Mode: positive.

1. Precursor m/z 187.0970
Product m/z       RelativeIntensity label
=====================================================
82.062            11
86.953            8
95.085            39                C7H11+ (loss of C2H4O4)
97.993            9
105.068           16
107.054           10
123.081           75                C8H11O+ (loss of CH2O2 + H2O)
124.084           14
124.962           8
126.091           9
141.091           28                C8H13O2+ (loss of CH2O2)
142.098           10
142.137           12
144.109           8
145.015           10
147.108           7
151.075           39                C9H11O2+ (loss of 2 H2O)
152.078           8
153.090           12
155.071           10                C8H11O3+ (loss of CH4O)
163.118           8
167.026           7
167.047           12
169.086           44                C9H13O3+ (loss of H2O)
169.119           7
170.090           20
171.035           7
171.061           9
171.108           8
175.055           9
175.089           10
178.107           8
181.045           11
182.053           10
184.127           7
187.097           100               precursor
The ion is C9H15O4+. Retention 146 s.

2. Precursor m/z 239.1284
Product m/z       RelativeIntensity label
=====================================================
90.059            7
93.069            8                 C7H9+
105.034           62                C7H5O+
106.039           9
107.039           7
117.091           11                C6H13O2+
123.047           15
123.073           8
124.986           6
133.082           6
160.988           7
161.018           9
163.075           100               C10H11O2+ (loss of C3H8O2)
163.102           8
163.154           6
164.079           22
164.169           4
165.079           4
170.114           15
170.132           6
178.999           7
184.124           9
186.042           4
195.048           17
197.011           5
200.129           9
204.049           7
207.063           5
215.022           7
216.020           8
223.111           6
Ion C13H19O4+, likely [M+H]+ of C13H18O4; structure open. Retention 337 s.
Candidates for C13H18O4 [M+H]+, with the chance of each: 0.37 1-(2-hydroxypropoxy)propan-2-yl benzoate, CC(O)COCC(C)OC(=O)c1ccccc1; 0.09 1-(1-hydroxypropan-2-yloxy)propan-2-yl benzoate, CC(CO)OCC(C)OC(=O)c1ccccc1; 0.54 none of these

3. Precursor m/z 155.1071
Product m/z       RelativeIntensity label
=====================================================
83.083            8
84.088            8
85.067            6
91.053            7                 C7H7+ (loss of C2H8O2)
95.051            7
95.089            8
96.091            6
99.049            8
99.082            7
100.994           7
105.033           32
107.087           20                C8H11+ (loss of CH4O2)
109.102           100               C8H13+ (loss of CH2O2)
110.105           11
113.969           8
117.067           7
119.009           6
119.086           17                C9H11+ (loss of 2 H2O)
127.121           7
128.985           5
133.054           5
134.049           7
137.098           7
138.096           5
143.034           7
143.065           11
144.066           6
145.019           19
145.061           7
152.041           15
155.108           29                precursor
The ion is C9H15O2+. Retention 204 s.

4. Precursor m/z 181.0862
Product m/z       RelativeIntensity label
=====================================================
79.054            5                 C6H7+
81.066            6
97.967            6
102.065           5
104.966           8
105.033           100               C7H5O+ (loss of C3H8O2)
106.035           13
111.082           4
121.103           5
123.044           26                C7H7O2+ (loss of C3H6O)
123.082           6
135.078           7
135.115           6
138.045           5
139.960           4
140.969           4
148.050           5
150.074           5
157.001           4
158.037           5
158.976           5
159.063           5
159.970           6
162.999           4
163.032           5
163.074           14                C10H11O2+ (loss of H2O)
165.095           6
166.054           7
170.057           4
171.026           7
172.077           4
173.036           3
173.054           4
174.969           4
175.058           8
181.085           19                precursor
Ion C10H13O3+, likely [M+H]+ of C10H12O3; structure open. Retention 211 s.
Candidates for C10H12O3 [M+H]+, with the chance of each: 0.38 2-hydroxypropyl benzoate, CC(O)COC(=O)c1ccccc1; 0.04 3-hydroxypropyl benzoate, O=C(OCCCO)c1ccccc1; 0.03 1-hydroxypropan-2-yl benzoate, CC(CO)OC(=O)c1ccccc1; 0.55 none of these

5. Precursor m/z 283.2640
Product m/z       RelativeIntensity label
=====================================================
85.102            25                C6H13+
93.070            21                C7H9+
95.085            13                C7H11+
97.101            42                C7H13+
99.118            24                C7H15+
111.119           24
115.075           31                C6H11O2+
121.102           34                C9H13+
125.022           13
125.097           26                C8H13O+
135.117           24                C10H15+
139.114           30
141.164           22                C10H21+
142.171           14
143.107           25                C8H15O2+
149.135           30
153.127           46                C10H17O+
157.122           21                C9H17O2+
158.125           19
163.147           25
167.142           32                C11H19O+
171.136           41
181.157           26                C12H21O+
185.155           36                C11H21O2+ (loss of C7H14)
191.181           21
195.178           32
196.173           14
199.169           27                C12H23O2+ (loss of C6H12)
209.184           13
209.225           13                C15H29+ (loss of C3H6O2)
213.188           15
223.100           13
247.244           100               C18H31+ (loss of 2 H2O)
248.250           18
265.255           78                C18H33O+ (loss of H2O)
283.263           57                precursor
The ion is C18H35O2+. Retention 474 s.

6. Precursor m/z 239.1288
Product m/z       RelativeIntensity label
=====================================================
105.034           34                C7H5O+
106.037           2
163.076           100               C10H11O2+ (loss of C3H8O2)
164.080           11
239.128           4                 precursor
Ion C13H19O4+, likely [M+H]+ of C13H18O4; structure open. Retention 243 s.
Candidates for C13H18O4 [M+H]+, with the chance of each: 0.30 1-(2-hydroxypropoxy)propan-2-yl benzoate, CC(O)COCC(C)OC(=O)c1ccccc1; 0.12 3-(3-hydroxypropoxy)propyl benzoate, O=C(OCCCOCCCO)c1ccccc1; 0.06 2-(2-hydroxypropoxy)propyl benzoate, CC(O)COC(C)COC(=O)c1ccccc1; 0.06 1-(1-hydroxypropan-2-yloxy)propan-2-yl benzoate, CC(CO)OCC(C)OC(=O)c1ccccc1; 0.03 2-(1-hydroxypropan-2-yloxy)propyl benzoate, CC(CO)OC(C)COC(=O)c1ccccc1; 0.43 none of these

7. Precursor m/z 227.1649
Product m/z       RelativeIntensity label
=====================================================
86.954            6
99.045            8                 C5H7O2+
103.078           6
105.033           11                C7H5O+
105.074           7
107.087           11
109.065           20                C7H9O+
109.101           43                C8H13+
121.099           6
123.081           25                C8H11O+
127.075           13                C7H11O2+
127.111           55                C8H15O+
128.116           10
133.101           7                 C10H13+ (loss of C3H10O3)
134.079           6
147.149           6
149.062           16
149.133           15                C11H17+ (loss of C2H6O3)
151.048           6
151.113           43                C10H15O+ (loss of C3H8O2)
153.097           8
160.074           9
163.145           9
167.142           17                C11H19O+ (loss of C2H4O2)
169.123           13                C10H17O2+ (loss of C3H6O)
171.944           7
173.134           11                C13H17+ (loss of 3 H2O)
191.114           6
191.143           33                C13H19O+ (loss of 2 H2O)
192.147           7
198.087           6
208.110           6
208.146           6
209.154           100               C13H21O2+ (loss of H2O)
210.158           20
227.165           53                precursor
The ion is C13H23O3+. Retention 178 s.

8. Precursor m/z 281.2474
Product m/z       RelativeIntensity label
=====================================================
83.084            24                C6H11+
93.070            26                C7H9+
95.085            31                C7H11+
97.103            71                C7H13+
105.069           24                C8H9+
109.102           23                C8H13+
110.105           15
111.117           28                C8H15+
113.096           32                C7H13O+
115.075           16                C6H11O2+
121.102           22                C9H13+
123.120           19
124.083           15
125.132           23                C9H17+
129.091           24                C7H13O2+
133.102           16                C10H13+
135.117           22                C10H15+
149.027           23
149.132           31                C11H17+
150.028           27
150.136           16
151.117           24
157.119           16
164.148           15
175.144           18
179.181           24                C13H23+
181.157           17
189.164           28
193.030           16
199.170           20                C12H23O2+ (loss of C6H10)
219.208           28
245.225           54                C18H29+ (loss of 2 H2O)
246.230           17
263.238           100               C18H31O+ (loss of H2O)
264.244           29
281.245           20                precursor
The ion is C18H33O2+. Retention 382 s.

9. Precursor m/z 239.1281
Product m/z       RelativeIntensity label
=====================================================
83.087            3
104.976           4
104.990           5
105.034           61                C7H5O+
106.044           7
109.098           5
117.090           12                C6H13O2+
118.092           4
123.045           8                 C7H7O2+
123.115           4
124.046           3
132.095           5
134.063           4
147.120           3
153.127           6                 C10H17O+ (loss of C3H2O3)
160.101           4
160.991           9
163.076           100               C10H11O2+ (loss of C3H8O2)
163.162           5
164.081           10
165.082           4
165.128           5                 C11H17O+ (loss of C2H2O3)
179.002           10
179.183           4
192.081           5
193.193           5
195.046           11
203.185           6
207.060           5
215.014           5
217.109           6
219.179           4
221.187           3
229.063           5
Ion C13H19O4+, likely [M+H]+ of C13H18O4; structure open. Retention 339 s.
Candidates for C13H18O4 [M+H]+, with the chance of each: 0.38 1-(2-hydroxypropoxy)propan-2-yl benzoate, CC(O)COCC(C)OC(=O)c1ccccc1; 0.11 1-(1-hydroxypropan-2-yloxy)propan-2-yl benzoate, CC(CO)OCC(C)OC(=O)c1ccccc1; 0.05 (2,4-dihydroxy-3-methylpentyl) benzoate, CC(O)C(C)C(O)COC(=O)c1ccccc1; 0.46 none of these

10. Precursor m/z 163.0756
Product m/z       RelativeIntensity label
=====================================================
91.022            12
91.051            14
97.068            11
105.034           63                C7H5O+ (loss of C3H6O)
106.040           28
108.851           13
119.050           13                C8H7O+ (loss of C2H4O)
121.050           7
131.053           10
141.978           11
145.101           12
151.065           14
163.077           100               precursor
The ion is C10H11O2+. May be an in-source fragment. Retention 348 s.

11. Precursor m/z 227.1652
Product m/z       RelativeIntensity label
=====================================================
85.065            4
93.071            6                 C7H9+
99.044            11                C5H7O2+
99.081            8                 C6H11O+
107.086           9                 C8H11+
109.101           34                C8H13+
111.082           3
119.087           3
121.103           8
123.081           24                C8H11O+
124.081           4
125.097           14                C8H13O+
127.077           8
127.112           69                C8H15O+
128.116           5
131.086           5                 C10H11+ (loss of C3H12O3)
133.103           13                C10H13+ (loss of C3H10O3)
135.084           4
139.112           7                 C9H15O+ (loss of C4H8O2)
149.061           4
149.133           13                C11H17+ (loss of C2H6O3)
151.112           37                C10H15O+ (loss of C3H8O2)
153.092           4
158.107           3
167.070           4
167.144           11                C11H19O+ (loss of C2H4O2)
168.141           4
169.124           9                 C10H17O2+ (loss of C3H6O)
171.102           6                 C9H15O3+ (loss of C4H8)
173.133           6                 C13H17+ (loss of 3 H2O)
181.120           5
191.145           26                C13H19O+ (loss of 2 H2O)
192.145           7
209.155           100               C13H21O2+ (loss of H2O)
210.158           10
227.165           62                precursor
The ion is C13H23O3+. Retention 183 s.

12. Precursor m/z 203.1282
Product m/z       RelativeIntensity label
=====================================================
79.050            4
81.068            8                 C6H9+
82.095            6
83.085            5                 C6H11+
93.069            7                 C7H9+
95.085            9                 C7H11+
96.996            4
97.067            6
97.100            9                 C7H13+
99.082            5
101.057           6
105.070           4                 C8H9+ (loss of C2H10O4)
111.088           5
111.115           10
119.085           5                 C9H11+ (loss of CH8O4)
121.102           17                C9H13+ (loss of CH6O4)
122.105           7
123.064           5                 C4H11O4+ (loss of C6H8)
123.117           5                 C9H15+ (loss of CH4O4)
125.093           4
131.090           5
139.111           65                C9H15O+ (loss of CH2O2 + H2O)
140.117           6
149.097           9                 C10H13O+ (loss of 3 H2O)
160.055           5
162.010           5
167.105           6                 C10H15O2+ (loss of 2 H2O)
172.054           5
175.090           6
184.089           9
185.119           47                C10H17O3+ (loss of H2O)
186.121           6
188.190           6
190.903           5
191.970           6
203.129           100               precursor
Ion C10H19O4+, likely [M+H]+ of C10H18O4; structure open. Likely class: Fatty Acyls. Retention 215 s.
Candidates for C10H18O4 [M+H]+, with the chance of each: 0.48 Sebacic acid, O=C(O)CCCCCCCCC(=O)O; 0.52 none of these

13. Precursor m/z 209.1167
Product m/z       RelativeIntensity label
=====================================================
87.044            15                C4H7O2+
93.069            18                C7H9+
97.029            12                C5H5O2+
97.101            17                C7H13+
99.043            13                C5H7O2+
105.032           45                C7H5O+
105.048           19
106.071           16
107.086           30                C8H11+
109.102           12                C8H13+
119.007           17
123.079           13
126.044           14
127.116           17
132.999           13
133.102           39                C10H13+ (loss of C2H4O3)
134.095           13
135.116           25                C10H15+ (loss of C2H2O3)
139.082           14
145.104           15
149.059           100               C9H9O2+ (loss of C3H8O)
153.124           17
163.113           23                C11H15O+ (loss of CH2O2)
163.993           14
181.086           16                C10H13O3+ (loss of C2H4)
181.120           21
183.087           12
191.106           12                C12H15O2+ (loss of H2O)
191.141           32
193.118           12
193.157           37
194.094           16
196.074           13
200.079           18
205.139           13
209.114           25
The ion is C12H17O3+. Retention 225 s.

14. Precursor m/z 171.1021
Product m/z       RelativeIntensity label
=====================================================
75.923            3
77.041            3
79.054            6                 C6H7+ (loss of C3H8O3)
81.071            7                 C6H9+ (loss of C3H6O3)
83.085            20                C6H11+ (loss of C3H4O3)
84.055            3
84.114            3
87.042            2
91.055            3
93.068            3
97.102            72                C7H13+ (loss of C2H2O3)
98.106            6
101.060           3
107.086           16                C8H11+ (loss of CH2O2 + H2O)
107.103           4
109.063           3
109.102           6                 C8H13+ (loss of CH2O3)
111.082           2
115.073           4
125.096           100               C8H13O+ (loss of CH2O2)
126.100           10
130.008           4
135.081           7                 C9H11O+ (loss of 2 H2O)
135.103           3
143.051           3
143.109           13
144.111           3
149.065           3
153.090           8                 C9H13O2+ (loss of H2O)
154.125           3
155.106           5
159.061           3
160.058           5
161.174           3
169.068           3
171.102           24                precursor
The ion is C9H15O3+. Retention 188 s.

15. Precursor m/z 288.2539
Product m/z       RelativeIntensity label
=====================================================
87.927            2
88.076            24                C4H10NO+
89.081            3
95.084            3
99.078            3
105.954           2
106.086           97                C4H12NO2+
107.090           6
109.100           4                 C8H13+
113.092           2
135.083           2
141.134           3
165.125           3
167.080           2
167.109           3
169.063           2
169.161           2
184.121           2
190.239           3
209.058           2
217.197           2
219.191           2
222.141           3
226.220           4
227.201           29                C14H27O2+ (loss of C2H7NO)
228.059           3
228.202           3
235.202           5
236.204           2
238.256           2
266.141           2
268.271           2
269.266           3
270.244           6                 C16H32NO2+ (loss of H2O)
270.271           2
288.254           100               precursor
Lauryl diethanolamide, CCCCCCCCCCCC(=O)N(CCO)CCO or a close isomer (C16H33NO3, [M+H]+). Retention 321 s.
Candidates for C16H33NO3 [M+H]+, with the chance of each: 0.15 Lauryl diethanolamide, CCCCCCCCCCCC(=O)N(CCO)CCO; 0.85 none of these

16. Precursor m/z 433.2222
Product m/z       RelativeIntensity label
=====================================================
105.036           6
107.049           33                C7H7O+
108.053           5
131.048           17
133.063           10
147.081           5                 C10H11O+
159.080           8                 C11H11O+
173.098           11
175.072           7
187.112           13                C13H15O+
188.119           9
189.129           8                 C13H17O+
203.072           11                C12H11O3+
207.065           6                 C11H11O4+
213.091           6                 C14H13O2+
213.125           9
225.114           6                 C12H17O4+
235.098           5                 C13H15O4+
245.139           9                 C12H21O5+
292.116           5
296.215           5
307.170           100               C21H23O2+
308.173           22
309.178           10
316.128           6
317.119           8                 C21H17O3+
325.180           8                 C21H25O3+
335.196           6
349.183           25                C23H25O3+ (loss of CH8O4)
350.183           12
361.179           29                C24H25O3+ (loss of H8O4)
362.188           8
379.188           13                C24H27O4+ (loss of 3 H2O)
380.191           6
403.138           7
415.132           5
Ion C24H33O7+, likely [M+H]+ of C24H32O7; structure open. Retention 220 s.

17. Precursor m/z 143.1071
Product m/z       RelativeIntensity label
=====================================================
81.078            11
83.052            14
83.087            12                C6H11+ (loss of C2H4O2)
84.043            11
84.959            13
96.997            14
97.100            39                C7H13+ (loss of CH2O2)
97.969            10
101.019           9
101.093           10
105.031           5
106.056           13
107.083           12
108.950           10
113.969           9
115.077           11
121.971           9
125.096           100               C8H13O+ (loss of H2O)
125.126           11
125.984           9
126.105           11
129.112           6
134.895           4
143.107           33                precursor
The ion is C8H15O2+. Retention 170 s.
Candidates, with the chance of each: 0.05 CCCC1CCCC(=O)O1 as [M+H]+; 0.05 3-Hydroxyoctanoic acid, CCCCCC(O)CC(=O)O as [M+H-H2O]+; 0.04 gamma-Octanolactone, CCCCC1CCC(=O)O1 as [M+H]+; 0.86 none of these

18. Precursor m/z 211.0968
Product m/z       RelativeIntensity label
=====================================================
77.046            6
83.085            7                 C6H11+
84.964            10
94.964            8
95.049            7                 C6H7O+
95.082            8
99.043            8                 C5H7O2+
105.033           22                C7H5O+
113.130           7
119.087           8
125.988           22
133.114           6
137.028           6
143.997           9
149.060           100               C9H9O2+ (loss of C2H6O2)
149.087           12
149.133           8
151.069           9
153.023           9
153.092           10                C9H13O2+ (loss of C2H2O2)
158.978           6
162.000           8
162.081           7
170.077           9
175.171           7
178.064           10
181.091           8
185.061           9
188.117           8
189.070           10
193.133           9
193.159           9
195.135           7
197.134           8
198.042           9
201.114           19
The ion is C11H15O4+. Retention 278 s.

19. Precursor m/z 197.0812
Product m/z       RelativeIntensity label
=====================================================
75.893            2
85.028            3                 C4H5O2+
95.048            5                 C6H7O+
96.999            2
98.060            2
104.138           3
105.047           2
107.892           2
109.959           2
111.082           3                 C7H11O+ (loss of C3H2O3)
120.094           2
123.043           2                 C7H7O2+ (loss of C3H6O2)
125.060           22                C7H9O2+ (loss of C3H4O2)
126.084           2
132.059           2
134.937           2
137.033           2
139.004           2
139.086           2
140.047           18
142.063           2
147.885           2
151.039           34                C8H7O3+ (loss of C2H6O)
151.074           2                 C9H11O2+ (loss of CH2O2)
152.044           4
155.070           14                C8H11O3+ (loss of C2H2O)
164.982           2
173.080           2
177.060           2
179.071           20                C10H11O3+ (loss of H2O)
180.078           2
181.088           6
181.119           2
185.069           2
187.074           3
197.081           100               precursor
The ion is C10H13O4+. Retention 140 s.

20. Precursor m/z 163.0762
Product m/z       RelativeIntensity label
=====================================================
91.054            1
105.034           63                C7H5O+ (loss of C3H6O)
106.037           4
163.076           100               precursor
The ion is C10H11O2+. May be an in-source fragment. Retention 246 s.

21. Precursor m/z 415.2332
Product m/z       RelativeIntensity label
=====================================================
83.086            5                 C6H11+
93.066            4
97.101            23                C7H13+
99.078            4
101.097           5                 C6H13O+
107.085           8                 C8H11+
117.075           5
125.096           28                C8H13O+
126.099           11
143.109           6
144.114           4
153.089           5
171.102           20                C9H15O3+
172.103           4
175.112           6                 C12H15O+
181.091           4
184.073           9
188.150           4
189.113           9                 C9H17O4+
193.121           10                C12H17O2+
202.103           4
209.125           4
227.129           35                C12H19O4+
228.132           5
229.090           4                 C7H17O8+
229.144           4                 C12H21O4+
231.096           4
235.132           6                 C14H19O3+
240.135           4
245.136           5
257.140           4                 C13H21O5+
263.165           4                 C16H23O3+
264.111           4
330.850           4
397.226           11                C21H33O7+ (loss of H2O)
415.234           100               precursor
The ion is C21H35O8+. May be an in-source fragment. Retention 267 s.

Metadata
Organism or sample type: Homo sapiens
MS platform: maXis (Bruker Daltonics maXis series)
Preparation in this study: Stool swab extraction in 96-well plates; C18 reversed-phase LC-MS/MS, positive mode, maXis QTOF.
This injection: material: human stool
Project: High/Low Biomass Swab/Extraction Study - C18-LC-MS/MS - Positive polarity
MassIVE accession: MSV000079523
